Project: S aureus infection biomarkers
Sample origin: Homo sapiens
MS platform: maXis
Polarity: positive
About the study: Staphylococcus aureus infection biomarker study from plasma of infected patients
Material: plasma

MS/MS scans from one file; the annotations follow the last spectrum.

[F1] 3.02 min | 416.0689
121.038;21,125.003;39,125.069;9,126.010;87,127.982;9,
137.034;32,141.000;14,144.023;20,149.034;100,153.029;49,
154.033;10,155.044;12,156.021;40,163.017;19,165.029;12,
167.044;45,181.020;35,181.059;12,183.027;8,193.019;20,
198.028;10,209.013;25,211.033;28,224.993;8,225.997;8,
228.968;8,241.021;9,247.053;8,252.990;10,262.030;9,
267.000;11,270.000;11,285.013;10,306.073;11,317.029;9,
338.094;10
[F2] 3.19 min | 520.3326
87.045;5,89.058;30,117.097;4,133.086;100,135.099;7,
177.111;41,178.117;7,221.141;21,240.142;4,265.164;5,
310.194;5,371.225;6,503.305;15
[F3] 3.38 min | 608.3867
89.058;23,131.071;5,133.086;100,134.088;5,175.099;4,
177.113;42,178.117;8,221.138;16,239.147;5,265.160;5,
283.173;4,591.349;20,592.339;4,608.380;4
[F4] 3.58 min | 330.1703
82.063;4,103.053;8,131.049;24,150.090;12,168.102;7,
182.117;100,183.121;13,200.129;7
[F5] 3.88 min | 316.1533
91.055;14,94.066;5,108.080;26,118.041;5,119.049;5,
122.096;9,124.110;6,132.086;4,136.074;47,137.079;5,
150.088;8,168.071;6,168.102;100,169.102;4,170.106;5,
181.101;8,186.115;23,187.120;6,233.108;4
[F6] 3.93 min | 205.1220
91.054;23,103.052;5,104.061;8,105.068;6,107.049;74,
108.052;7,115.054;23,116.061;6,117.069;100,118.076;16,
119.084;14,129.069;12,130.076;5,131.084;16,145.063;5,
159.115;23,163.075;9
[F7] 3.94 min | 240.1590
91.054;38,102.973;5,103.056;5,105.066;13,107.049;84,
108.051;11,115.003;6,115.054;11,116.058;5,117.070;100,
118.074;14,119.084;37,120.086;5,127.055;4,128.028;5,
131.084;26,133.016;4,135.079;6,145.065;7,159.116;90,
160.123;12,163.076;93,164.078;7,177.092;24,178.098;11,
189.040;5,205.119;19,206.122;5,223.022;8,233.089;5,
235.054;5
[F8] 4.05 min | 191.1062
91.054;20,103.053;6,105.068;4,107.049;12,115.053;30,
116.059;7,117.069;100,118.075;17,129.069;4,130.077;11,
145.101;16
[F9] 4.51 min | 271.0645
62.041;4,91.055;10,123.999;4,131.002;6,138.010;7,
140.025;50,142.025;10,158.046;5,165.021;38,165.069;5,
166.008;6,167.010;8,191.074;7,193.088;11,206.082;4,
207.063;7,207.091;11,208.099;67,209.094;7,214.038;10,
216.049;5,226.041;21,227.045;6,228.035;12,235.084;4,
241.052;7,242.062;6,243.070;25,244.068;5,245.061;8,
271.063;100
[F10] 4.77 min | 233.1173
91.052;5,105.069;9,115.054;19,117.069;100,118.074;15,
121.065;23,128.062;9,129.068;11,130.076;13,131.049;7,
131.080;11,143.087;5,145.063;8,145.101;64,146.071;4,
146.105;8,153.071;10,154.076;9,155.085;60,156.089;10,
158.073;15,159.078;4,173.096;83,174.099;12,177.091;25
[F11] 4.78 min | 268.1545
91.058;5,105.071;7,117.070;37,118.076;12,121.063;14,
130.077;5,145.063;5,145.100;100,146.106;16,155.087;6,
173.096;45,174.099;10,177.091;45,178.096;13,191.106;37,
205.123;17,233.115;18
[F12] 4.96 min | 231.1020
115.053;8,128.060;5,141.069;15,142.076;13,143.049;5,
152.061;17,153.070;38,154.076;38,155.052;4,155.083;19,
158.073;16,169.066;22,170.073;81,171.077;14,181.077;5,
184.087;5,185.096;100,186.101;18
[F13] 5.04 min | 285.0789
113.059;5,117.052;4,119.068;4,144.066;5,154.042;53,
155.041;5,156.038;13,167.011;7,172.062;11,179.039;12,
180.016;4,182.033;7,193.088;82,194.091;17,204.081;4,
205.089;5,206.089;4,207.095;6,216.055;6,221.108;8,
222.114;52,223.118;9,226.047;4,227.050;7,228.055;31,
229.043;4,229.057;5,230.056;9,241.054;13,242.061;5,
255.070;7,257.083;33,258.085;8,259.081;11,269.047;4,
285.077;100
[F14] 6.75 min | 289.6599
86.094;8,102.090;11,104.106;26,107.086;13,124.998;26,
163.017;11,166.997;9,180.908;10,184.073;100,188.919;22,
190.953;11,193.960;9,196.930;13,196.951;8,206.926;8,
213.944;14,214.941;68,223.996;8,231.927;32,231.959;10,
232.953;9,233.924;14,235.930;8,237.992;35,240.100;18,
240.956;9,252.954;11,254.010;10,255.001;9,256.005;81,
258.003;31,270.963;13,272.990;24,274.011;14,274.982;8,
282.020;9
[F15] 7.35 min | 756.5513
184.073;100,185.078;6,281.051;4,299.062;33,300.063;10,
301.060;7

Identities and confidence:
F1 (416.0689): Ion C14H18N5O6S2+, likely [M+H]+ of C14H17N5O6S2; structure open. Confidence 0.92.
Ranked candidates for C14H17N5O6S2 [M+H]+: CON=C(C(=O)NC(C(=O)O)C1NC(C(=O)O)=C(C)CS1)c1csc(N)n1 (in silico) 6% | CON=C(C(=O)NC1C(=O)N2C1SCC(CO)C2C(=O)O)c1csc(N)n1 (in silico) 5% | CON=C(C(=O)NC(C(=O)OC)C1NC(C(=O)O)=CCS1)c1csc(N)n1 4% | CON=C(C(=O)NC(C(=O)O)C1NC2C(=O)OCC2CS1)c1csc(N)n1 3% | other 82%
Fragment ions: 270.000 C9H8N3O3S2+ | 267.000 C9H7N4O2S2+ | 262.030 C8H12N3O3S2+ | 252.990 C9H5N2O5S+ | 209.013 C7H5N4O2S+ | 181.059 C8H9N2O3+ | 167.044 C7H7N2O3+ | 165.029 C7H5N2O3+ | 156.021 C5H6N3OS+ | 155.044 C6H7N2O3+ | 153.029 C6H5N2O3+ | 149.034 C7H5N2O2+ | 144.023 C4H6N3OS+ | 141.000 C6H5O2S+ | 137.034 C6H5N2O2+
F2 (520.3326): Composition C22H50NO12+; not identified further.
Fragment ions: 503.305 C22H47O12+ loss of NH3 | 371.225 C16H35O9+ | 265.164 C12H25O6+ | 240.142 C9H22NO6+ | 221.141 C13H19NO2+• | 177.111 C8H17O4+ | 133.086 C6H13O3+ | 89.058 C4H9O2+ | 87.045 C4H7O2+
F3 (608.3867): Composition C26H58NO14+; not identified further. Confidence 1.00.
Fragment ions: 608.380 precursor | 283.173 C12H27O7+ | 239.147 C10H23O6+ | 221.138 C10H21O5+ | 177.113 C11H15NO+• | 133.086 C6H13O3+
F4 (330.1703): Ion C19H24NO4+, likely [M+H]+ of C19H23NO4; structure open. Class: Cinnamic acids and derivatives. Confidence 0.99.
Ranked candidates for C19H23NO4 [M+H]+: Methylecgonine cinnamate, COC(=O)C1C(OC(=O)C=Cc2ccccc2)CC2CCC1N2C 49% | other 51%
Fragment ions: 200.129 C10H18NO3+ | 182.117 C10H16NO2+ | 168.102 C9H14NO2+ | 150.090 C9H12NO+ | 131.049 C9H7O+ | 103.053 C8H7+
F5 (316.1533): Composition C18H22NO4+; not identified further.
Ranked candidates for C18H21NO4 [M+H]+: CN1C2CCC1C(C(=O)O)C(OC(=O)C=Cc1ccccc1)C2 25% | COC(=O)C1C2CCC(CC1OC(=O)C=Cc1ccccc1)N2 (in silico) 5% | other 70%
Fragment ions: 181.101 C14H13+ | 168.102 C9H14NO2+ | 122.096 C8H12N+ | 119.049 C8H7O+ | 108.080 C7H10N+
F6 (205.1220): Composition C13H17O2+; not identified further.
Fragment ions: 163.075 C10H11O2+ loss of C3H6 | 159.115 C12H15+ loss of CH2O2 | 131.084 C10H11+ loss of C3H6O2 | 129.069 C10H9+ loss of C3H8O2 | 117.069 C9H9+ loss of C4H8O2 | 115.054 C9H7+ loss of C4H10O2 | 107.049 C7H7O+ loss of C6H10O | 105.068 C8H9+ | 91.054 C7H7+
F7 (240.1590): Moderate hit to 2-Hydroxyibuprofen, CC(C(=O)O)c1ccc(CC(C)(C)O)cc1; C13H18O3 as [M+NH4]+. The formula is firmer than the structure.
Fragment ions: 163.076 C10H11O2+ loss of C3H11NO | 159.116 C12H15+ loss of CH7NO3 | 131.084 C10H11+ | 119.084 C9H11+ | 117.070 C9H9+ | 115.054 C9H7+ | 107.049 C7H7O+ | 91.054 C7H7+
F8 (191.1062): Composition C12H15O2+; not identified further.
Fragment ions: 145.101 C11H13+ loss of CH2O2 | 130.077 C10H10+• | 129.069 C10H9+ loss of C2H6O2 | 117.069 C9H9+ loss of C3H6O2 | 115.053 C9H7+ loss of C3H8O2 | 107.049 C7H7O+ loss of C5H8O | 103.053 C8H7+ loss of C4H8O2 | 91.054 C7H7+
F9 (271.0645): Ion C15H12ClN2O+, likely [M+H]+ of C15H11ClN2O; structure open.
Ranked candidates for C15H11ClN2O [M+H]+: Nordiazepam, OC1=Nc2ccc(Cl)cc2C(c2ccccc2)=NC1 30% | 7-chloro-5-phenyl-1H-1,4-benzodiazepin-3-ol, OC1=CNc2ccc(Cl)cc2C(c2ccccc2)=N1 16% | 6-chloro-3-phenyl-2H-quinoxaline-1-carbaldehyde, O=CN1CC(c2ccccc2)=Nc2cc(Cl)ccc21 6% | 8-chloro-5-phenyl-1,3-dihydro-1,4-benzodiazepin-2-one, O=C1CN=C(c2ccccc2)c2ccc(Cl)cc2N1 6% | 6-chloro-4-phenyl-1,2-dihydroquinazoline-2-carbaldehyde, O=CC1N=C(c2ccccc2)c2cc(Cl)ccc2N1 5% | other 37%
Fragment ions: 271.063 precursor | 241.052 C14H10ClN2+ loss of CH2O | 226.041 C14H9ClN+ loss of CH3NO | 208.099 C14H12N2+• | 207.091 C14H11N2+ loss of CHClO | 193.088 C14H11N+• | 165.069 C13H9+ | 165.021 C8H6ClN2+ | 140.025 C7H7ClN+ | 138.010 C7H5ClN+ | 91.055 C7H7+
F10 (233.1173): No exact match. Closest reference: Ibuprofen carboxy acid, CC(Cc1ccc(C(C)C(=O)O)cc1)C(=O)O ([M+H-H2O]+ 219.1016), shifted by +14.0157 (+CH2). That gives C14H17O3+. Reads as one more CH2 (methylated form or homolog). The scaffold is a hypothesis. May be an in-source fragment of F11.
Fragment ions: 177.091 C11H13O2+ loss of C3H4O | 173.096 C12H13O+ loss of C2H4O2 | 158.073 C11H10O+• | 155.085 C12H11+ loss of C2H6O3 | 145.101 C11H13+ loss of C3H4O3 | 131.049 C9H7O+ | 121.065 C8H9O+ | 117.069 C9H9+ | 115.054 C9H7+ | 105.069 C8H9+
F11 (268.1545): Ion C14H22NO4+, likely [M+NH4]+ of C14H18O4; structure open. Confidence 0.99.
Ranked candidates for C14H18O4 [M+NH4]+: COC(=O)C(C)c1ccc(CC(C)C(=O)O)cc1 (in silico) 20% | other 80%
Fragment ions: 205.123 C13H17O2+ loss of CH5NO2 | 191.106 C12H15O2+ loss of C2H7NO2 | 177.091 C11H13O2+ loss of C3H9NO2 | 173.096 C12H13O+ loss of C2H9NO3 | 145.100 C11H13+ | 121.063 C8H9O+ | 117.070 C9H9+
F12 (231.1020): Ion C14H15O3+, likely [M+H]+ of C14H14O3; structure open. Confidence 0.96.
Fragment ions: 185.096 C13H13O+ loss of CH2O2 | 170.073 C12H10O+• | 158.073 C11H10O+• | 154.076 C12H10+• | 153.070 C12H9+ loss of C2H6O3 | 152.061 C12H8+• | 143.049 C10H7O+ loss of C4H8O2 | 142.076 C11H10+• | 141.069 C11H9+ loss of C3H6O3 | 115.053 C9H7+
F13 (285.0789): Ion C16H14ClN2O+, likely [M+H]+ of C16H13ClN2O; structure open. Confidence 0.99.
Fragment ions: 285.077 precursor | 269.047 C15H10ClN2O+ loss of CH4 | 257.083 C15H14ClN2+ loss of CO | 228.055 C14H11ClN+ loss of C2H3NO | 222.114 C15H14N2+• | 204.081 C15H10N+ loss of CH4ClNO | 193.088 C14H11N+• | 172.062 C10H8N2O+• | 154.042 C8H9ClN+
F14 (289.6599): No confident match or formula.
F15 (756.5513): PC 34:3, C42H78NO8P, [M+H]+; phosphatidylcholine by its class-specific fragments.
Fragment ions: 301.060 C16H14O4P+ | 184.073 C5H15NO4P+
